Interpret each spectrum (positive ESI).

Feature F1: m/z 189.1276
189.128 1000 "precursor"
184.028 21
174.104 66 "C12H14O+•"
172.121 37
171.117 598 "C13H15+"
161.096 31 "C11H13O+"
159.117 128 "C12H15+"
156.094 242 "C12H12+•"
147.117 259 "C11H15+"
147.081 51 "C10H11O+"
145.101 219 "C11H13+"
144.045 63
143.086 50 "C11H11+"
133.101 28 "C10H13+"
133.065 34 "C9H9O+"
131.086 34 "C10H11+"
129.070 20
119.086 116 "C9H11+"
117.070 25 "C9H9+"
105.070 66 "C8H9+"
91.054 26 "C7H7+"
69.034 37 "C4H5O+"
Annotation: Ion formula C13H17O+; adduct and structure open. RT 119 s.

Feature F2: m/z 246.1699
246.169 105 "precursor"
229.143 81 "C12H21O4+"
228.160 78 "C12H22NO3+"
215.148 51
214.144 1000 "C11H20NO3+"
203.128 38
197.136 37
197.081 30
196.133 542 "C11H18NO2+"
170.118 29
135.081 29
125.096 92 "C8H13O+"
124.112 47 "C8H14N+"
121.101 34
107.086 57 "C8H11+"
97.101 86 "C7H13+"
93.070 27
86.097 40 "C5H12N+"
83.086 30
81.070 32
79.054 32
62.061 522 "C2H8NO+"
Annotation: Ion formula C12H24NO4+; adduct and structure open. RT 143 s.

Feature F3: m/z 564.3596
547.333 29 "C24H51O13+"
221.139 23 "C10H21O5+"
177.112 160 "C8H17O4+"
134.089 22
133.086 591 "C6H13O3+"
131.070 35 "C6H11O3+"
90.063 21
89.060 1000 "C4H9O2+"
87.044 106 "C4H7O2+"
Annotation: dodecaethylene glycol, C24H50O13, [M+NH4]+, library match (level 2). SMILES OCCOCCOCCOCCOCCOCCOCCOCCOCCOCCOCCOCCO A positional isomer or stereoisomer could give the same spectrum. Belongs to Organic oxygen compounds / Organooxygen compounds. RT 126 s.

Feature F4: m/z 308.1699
289.180 36
205.107 95 "C9H17O5+"
191.092 78 "C8H15O5+"
187.097 215 "C9H15O4+"
173.081 117 "C8H13O4+"
169.086 171 "C9H13O3+"
155.070 108 "C8H11O3+"
121.101 37
121.065 36
119.085 37
119.070 58 "C5H11O3+"
109.101 75 "C8H13+"
109.065 80 "C7H9O+"
107.086 41 "C8H11+"
105.055 226 "C4H9O3+"
101.060 1000 "C5H9O2+"
93.070 43 "C7H9+"
87.044 499 "C4H7O2+"
83.049 476 "C5H7O+"
81.070 61 "C6H9+"
69.034 629 "C4H5O+"
55.055 144 "C4H7+"
Annotation: C13H26NO7+; most likely C13H22O7 as [M+NH4]+. No structure assigned. RT 152 s.
Chance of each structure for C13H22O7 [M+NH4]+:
- COC(=O)CC(C)OC(=O)CC(C)OC(=O)CC(C)O: 0.12
- 3-[3-(4-hydroxybutanoyloxy)pentanoyloxy]butanoic acid, CCC(CC(=O)OC(C)CC(=O)O)OC(=O)CCCO: 0.04
- other: 0.84

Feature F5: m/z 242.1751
223.133 304
205.122 324
197.117 1000 "C11H17O3+"
197.012 348
179.107 443 "C11H15O2+"
167.071 698
165.091 389 "C10H13O2+"
163.112 583 "C11H15O+"
161.133 301 "C12H17+"
135.117 329 "C10H15+"
125.096 355 "C8H13O+"
123.081 359 "C8H11O+"
119.086 389 "C9H11+"
109.101 416 "C8H13+"
109.065 313 "C7H9O+"
107.086 406 "C8H11+"
99.044 456 "C5H7O2+"
97.065 457 "C6H9O+"
95.086 374 "C7H11+"
93.070 410 "C7H9+"
81.070 460 "C6H9+"
71.050 437 "C4H7O+"
Annotation: Ion formula C13H24NO3+; adduct and structure open. RT 131 s.

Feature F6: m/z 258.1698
223.133 578 "C13H19O3+"
205.123 640 "C13H17O2+"
169.087 672 "C9H13O3+"
151.075 576
149.096 640 "C10H13O+"
131.086 646 "C10H11+"
125.060 822 "C7H9O2+"
123.080 873 "C8H11O+"
121.101 697
109.065 641 "C7H9O+"
107.086 927 "C8H11+"
105.070 732 "C8H9+"
97.065 483 "C6H9O+"
95.086 744 "C7H11+"
95.049 530 "C6H7O+"
93.070 634 "C7H9+"
91.054 531 "C7H7+"
86.097 756 "C5H12N+"
85.029 1000 "C4H5O2+"
81.070 708 "C6H9+"
79.054 527 "C6H7+"
67.055 915 "C5H7+"
Annotation: Best ion formula, uncertain: C13H24NO4+. RT 147 s.

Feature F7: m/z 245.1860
245.186 73 "precursor"
209.117 36
185.165 34
147.121 28
146.118 670 "C7H16NO2+"
132.102 26
113.023 26
95.086 40 "C7H11+"
86.097 468 "C5H12N+"
73.084 24
72.081 1000 "C4H10N+"
55.055 57 "C4H7+"
Annotation: C12H25N2O3+; most likely C12H24N2O3 as [M+H]+. No structure assigned. Class: Carboxylic acids and derivatives. RT 119 s.

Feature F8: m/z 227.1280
195.102 697 "C11H15O3+"
185.117 226 "C10H17O3+"
177.091 63 "C11H13O2+"
169.086 942 "C9H13O3+"
167.107 70 "C10H15O2+"
155.070 103 "C8H11O3+"
153.091 703 "C9H13O2+"
151.076 83 "C9H11O2+"
149.096 119 "C10H13O+"
137.060 93 "C8H9O2+"
135.080 134 "C9H11O+"
125.096 146 "C8H13O+"
119.034 71 "C4H7O4+"
111.081 1000 "C7H11O+"
109.101 119 "C8H13+"
109.065 215 "C7H9O+"
107.086 429 "C8H11+"
101.023 69 "C4H5O3+"
95.049 255 "C6H7O+"
93.070 83 "C7H9+"
91.054 193 "C7H7+"
83.086 196 "C6H11+"
Annotation: Ion formula C12H19O4+; adduct and structure open. Class: Keto acids and derivatives. RT 147 s.

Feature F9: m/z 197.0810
197.083 228 "precursor"
179.107 629
161.096 366
155.070 1000 "C8H11O3+"
151.112 185
151.076 237 "C9H11O2+"
140.047 499 "C7H8O3+•"
138.091 333
137.096 775
137.060 185 "C8H9O2+"
135.117 230
133.101 426
121.065 452 "C8H9O+"
119.086 248 "C9H11+"
109.101 461 "C8H13+"
109.065 203 "C7H9O+"
107.086 249 "C8H11+"
105.070 156 "C8H9+"
95.086 182 "C7H11+"
95.049 252 "C6H7O+"
93.070 199 "C7H9+"
81.034 170 "C5H5O+"
Annotation: C10H13O4+; most likely C10H12O4 as [M+H]+. No structure assigned. RT 129 s.
Chance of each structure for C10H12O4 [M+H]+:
- 3',5'-Dimethoxy-4'-hydroxyacetophenone, COc1cc(C(C)=O)cc(OC)c1O: 0.14
- 1-(3-hydroxy-4,5-dimethoxyphenyl)ethanone, COc1cc(C(C)=O)cc(O)c1OC: 0.04
- other: 0.82

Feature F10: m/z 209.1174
209.118 872 "precursor"
191.143 505
191.107 567 "C12H15O2+"
163.112 518 "C11H15O+"
151.112 588 "C10H15O+"
149.096 1000 "C10H13O+"
149.060 590 "C9H9O2+"
145.102 470 "C11H13+"
135.080 545 "C9H11O+"
133.101 680 "C10H13+"
131.086 756 "C10H11+"
121.101 527
121.065 474 "C8H9O+"
119.086 654 "C9H11+"
111.044 601 "C6H7O2+"
107.086 718 "C8H11+"
105.070 470 "C8H9+"
93.070 656 "C7H9+"
84.960 473
83.049 449 "C5H7O+"
81.070 542 "C6H9+"
71.049 630 "C4H7O+"
Annotation: Ion formula C12H17O3+; adduct and structure open. RT 149 s.

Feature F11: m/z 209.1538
209.151 347
191.107 371
163.112 383 "C11H15O+"
151.112 666 "C10H15O+"
149.096 1000 "C10H13O+"
149.060 369
145.101 485 "C11H13+"
135.081 509 "C9H11O+"
133.101 475 "C10H13+"
131.086 537 "C10H11+"
123.081 735 "C8H11O+"
121.101 481
121.065 312 "C8H9O+"
109.101 348 "C8H13+"
109.065 472 "C7H9O+"
107.086 573 "C8H11+"
99.044 400 "C5H7O2+"
93.070 439 "C7H9+"
91.054 307 "C7H7+"
81.070 345 "C6H9+"
79.055 328 "C6H7+"
71.049 373 "C4H7O+"
Annotation: Ion formula C13H21O2+; adduct and structure open. RT 134 s.

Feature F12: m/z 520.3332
503.307 57 "C22H47O12+"
221.139 28 "C10H21O5+"
177.112 183 "C8H17O4+"
134.089 21
133.086 610 "C6H13O3+"
131.071 34 "C6H11O3+"
90.063 24
89.060 1000 "C4H9O2+"
87.044 86 "C4H7O2+"
Annotation: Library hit: undecaethylene glycol; C22H46O12; [M+NH4]+; OCCOCCOCCOCCOCCOCCOCCOCCOCCOCCOCCO. (Organic oxygen compounds / Organooxygen compounds). RT 123 s.

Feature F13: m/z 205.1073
119.070 350 "C5H11O3+"
105.055 42 "C4H9O3+"
101.060 666 "C5H9O2+"
87.044 778 "C4H7O2+"
69.034 150 "C4H5O+"
59.050 1000 "C3H7O+"
Annotation: C9H17O5+; most likely C9H16O5 as [M+H]+. No structure assigned. RT 124 s.
Chance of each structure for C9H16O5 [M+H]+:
- [(2R)-4-methoxy-4-oxobutan-2-yl] (3R)-3-hydroxybutanoate, COC(=O)CC(C)OC(=O)CC(C)O (in silico): 0.11
- other: 0.89

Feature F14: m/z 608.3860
591.360 22
447.348 25
221.139 25 "C10H21O5+"
177.112 182 "C8H17O4+"
175.097 24
133.086 609 "C6H13O3+"
131.070 40
89.060 1000 "C4H9O2+"
87.044 133 "C4H7O2+"
86.097 20
73.065 23 "C4H9O+"
Annotation: Formula C26H54O14, ion [M+NH4]+. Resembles HO-PEG13-OH (OCCOCCOCCOCCOCCOCCOCCOCCOCCOCCOCCOCCOCCO) but not peak for peak; possibly an isomer. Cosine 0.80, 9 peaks. RT 130 s.

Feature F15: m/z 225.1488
225.147 37 "precursor"
207.138 224 "C13H19O2+"
207.065 36
189.128 62 "C13H17O+"
151.075 30
149.096 120 "C10H13O+"
147.117 38
147.081 39
125.060 57 "C7H9O2+"
124.120 42
123.117 1000 "C9H15+"
123.081 50 "C8H11O+"
121.101 80
119.086 34
109.101 121 "C8H13+"
107.086 29
105.070 27
95.086 40
85.029 963 "C4H5O2+"
81.070 93 "C6H9+"
69.034 40
67.055 22
Annotation: Ion formula C13H21O3+; adduct and structure open. RT 118 s.

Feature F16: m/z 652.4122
447.348 24
221.139 23 "C10H21O5+"
177.112 154 "C8H17O4+"
175.096 22 "C8H15O4+"
133.086 566 "C6H13O3+"
131.070 39 "C6H11O3+"
107.071 24
90.063 21
89.060 1000 "C4H9O2+"
87.044 149 "C4H7O2+"
Annotation: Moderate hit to HO-PEG14-OH, OCCOCCOCCOCCOCCOCCOCCOCCOCCOCCOCCOCCOCCOCCO; C28H58O15 as [M+NH4]+. The formula is firmer than the structure. RT 133 s.

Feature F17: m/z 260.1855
260.187 128 "precursor"
215.128 173 "C11H19O4+"
207.139 101 "C13H19O2+"
207.103 147
157.086 239 "C8H13O3+"
155.107 1000 "C9H15O2+"
143.107 632 "C8H15O2+"
139.075 112 "C8H11O2+"
137.097 116 "C9H13O+"
132.102 226 "C6H14NO2+"
130.087 113 "C6H12NO2+"
125.096 268 "C8H13O+"
123.080 140 "C8H11O+"
118.087 125 "C5H12NO2+"
107.086 126 "C8H11+"
97.065 113 "C6H9O+"
95.086 179 "C7H11+"
86.097 618 "C5H12N+"
81.070 122 "C6H9+"
72.081 348 "C4H10N+"
71.049 118 "C4H7O+"
69.070 102 "C5H9+"
Annotation: Ion formula C13H26NO4+; adduct and structure open. Class: Carboxylic acids and derivatives. RT 129 s.

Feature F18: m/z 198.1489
198.149 1000 "precursor"
163.112 228 "C11H15O+"
153.128 333 "C10H17O+"
152.144 484 "C10H18N+"
145.101 131 "C11H13+"
135.117 826 "C10H15+"
121.101 261
119.086 195 "C9H11+"
109.101 140 "C8H13+"
107.086 371 "C8H11+"
100.076 655 "C5H10NO+"
97.065 269 "C6H9O+"
95.086 307 "C7H11+"
93.070 415 "C7H9+"
83.086 135 "C6H11+"
81.070 469 "C6H9+"
81.034 262 "C5H5O+"
79.055 220 "C6H7+"
74.097 124 "C4H12N+"
71.049 155 "C4H7O+"
69.070 441 "C5H9+"
67.055 206 "C5H7+"
Annotation: Ion formula C11H20NO2+; adduct and structure open. RT 151 s.

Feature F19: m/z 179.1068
179.107 1000 "precursor"
161.096 590 "C11H13O+"
161.012 415
147.045 212
137.096 250 "C9H13O+"
133.101 708 "C10H13+"
133.065 298 "C9H9O+"
133.034 283
121.065 380 "C8H9O+"
119.086 745 "C9H11+"
119.049 385 "C8H7O+"
107.085 213 "C8H11+"
105.070 550 "C8H9+"
99.020 505
95.086 188 "C7H11+"
95.049 337 "C6H7O+"
91.054 388 "C7H7+"
90.015 423
79.055 182 "C6H7+"
73.029 263 "C3H5O2+"
69.034 320 "C4H5O+"
56.965 469
Annotation: Ion formula C11H15O2+; adduct and structure open. RT 134 s.

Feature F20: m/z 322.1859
191.092 308 "C8H15O5+"
173.081 389 "C8H13O4+"
163.112 129 "C11H15O+"
155.106 135 "C9H15O2+"
155.070 402 "C8H11O3+"
149.019 172
147.081 133 "C10H11O+"
137.060 177 "C8H9O2+"
121.102 133
121.065 132 "C8H9O+"
119.085 125 "C9H11+"
109.065 169 "C7H9O+"
105.055 428 "C4H9O3+"
101.060 127 "C5H9O2+"
97.065 128 "C6H9O+"
95.086 127 "C7H11+"
95.049 130 "C6H7O+"
87.044 925 "C4H7O2+"
86.096 205
81.070 176 "C6H9+"
79.055 137 "C6H7+"
69.034 1000 "C4H5O+"
Annotation: Ion formula C14H28NO7+; adduct and structure open. RT 134 s.

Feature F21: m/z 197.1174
197.117 536 "precursor"
193.039 96
179.107 260 "C11H15O2+"
175.028 241
161.096 82 "C11H13O+"
155.107 1000 "C9H15O2+"
137.096 129 "C9H13O+"
135.117 117 "C10H15+"
133.101 100 "C10H13+"
127.112 134 "C8H15O+"
125.096 191 "C8H13O+"
119.086 111 "C9H11+"
109.101 852 "C8H13+"
107.086 241 "C8H11+"
95.086 96 "C7H11+"
93.070 88 "C7H9+"
85.101 86 "C6H13+"
83.086 75 "C6H11+"
81.070 76 "C6H9+"
71.013 593 "C3H3O2+"
67.055 75 "C5H7+"
56.965 70
Annotation: Ion formula C11H17O3+; adduct and structure open. RT 141 s.

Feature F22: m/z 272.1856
272.183 92 "precursor"
133.101 20
133.050 70 "C5H9O4+"
124.120 49
123.117 1000 "C9H15+"
121.101 24
115.039 192 "C5H7O3+"
95.086 113 "C7H11+"
84.081 83 "C5H10N+"
81.070 316 "C6H9+"
79.054 21
69.070 21
67.055 66 "C5H7+"
58.066 44 "C3H8N+"
57.070 31
Annotation: Ion formula C14H26NO4+; adduct and structure open. RT 137 s.

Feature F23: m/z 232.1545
232.155 84 "precursor"
215.128 56 "C11H19O4+"
214.144 31
201.132 57
200.128 1000 "C10H18NO3+"
189.112 44 "C9H17O4+"
183.121 29
182.118 615 "C10H16NO2+"
157.086 32
156.102 22
144.081 23
139.075 43 "C8H11O2+"
111.081 94 "C7H11O+"
110.097 33
95.086 25
93.070 24
86.097 29
83.086 134 "C6H11+"
72.081 38
69.070 29
62.060 381 "C2H8NO+"
55.055 30
Annotation: Ion formula C11H22NO4+; adduct and structure open. RT 124 s.

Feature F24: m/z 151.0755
151.076 225 "precursor"
146.030 55
133.065 146 "C9H9O+"
128.019 338
123.081 480 "C8H11O+"
118.035 52
109.065 123 "C7H9O+"
107.086 66 "C8H11+"
107.049 313 "C7H7O+"
106.073 64
105.070 1000 "C8H9+"
105.003 88
100.024 169
95.086 183 "C7H11+"
95.049 61 "C6H7O+"
93.070 55 "C7H9+"
91.054 124 "C7H7+"
89.060 43
81.070 83 "C6H9+"
81.034 52 "C5H5O+"
79.054 201 "C6H7+"
67.055 72 "C5H7+"
Annotation: Ion formula C9H11O2+; adduct and structure open. RT 131 s.

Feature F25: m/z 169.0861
169.086 189 "precursor"
155.071 91 "C8H11O3+"
151.076 138 "C9H11O2+"
148.082 175
137.060 268 "C8H9O2+"
127.075 61 "C7H11O2+"
125.060 119 "C7H9O2+"
123.081 189 "C8H11O+"
111.081 53 "C7H11O+"
109.101 75
109.065 1000 "C7H9O+"
105.070 73 "C8H9+"
95.086 136 "C7H11+"
95.049 772 "C6H7O+"
93.070 71 "C7H9+"
91.054 630 "C7H7+"
85.029 75 "C4H5O2+"
84.960 84
81.070 472 "C6H9+"
79.054 145 "C6H7+"
67.055 84 "C5H7+"
56.965 57
Annotation: Ion formula C9H13O3+; adduct and structure open. RT 148 s.

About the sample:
Source given for the study: environmental samples
Acquired on: Q Exactive
Preparation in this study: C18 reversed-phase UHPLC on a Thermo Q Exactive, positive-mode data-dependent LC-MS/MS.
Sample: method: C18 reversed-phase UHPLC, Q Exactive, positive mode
Dataset: EMP 500 Metabolomics
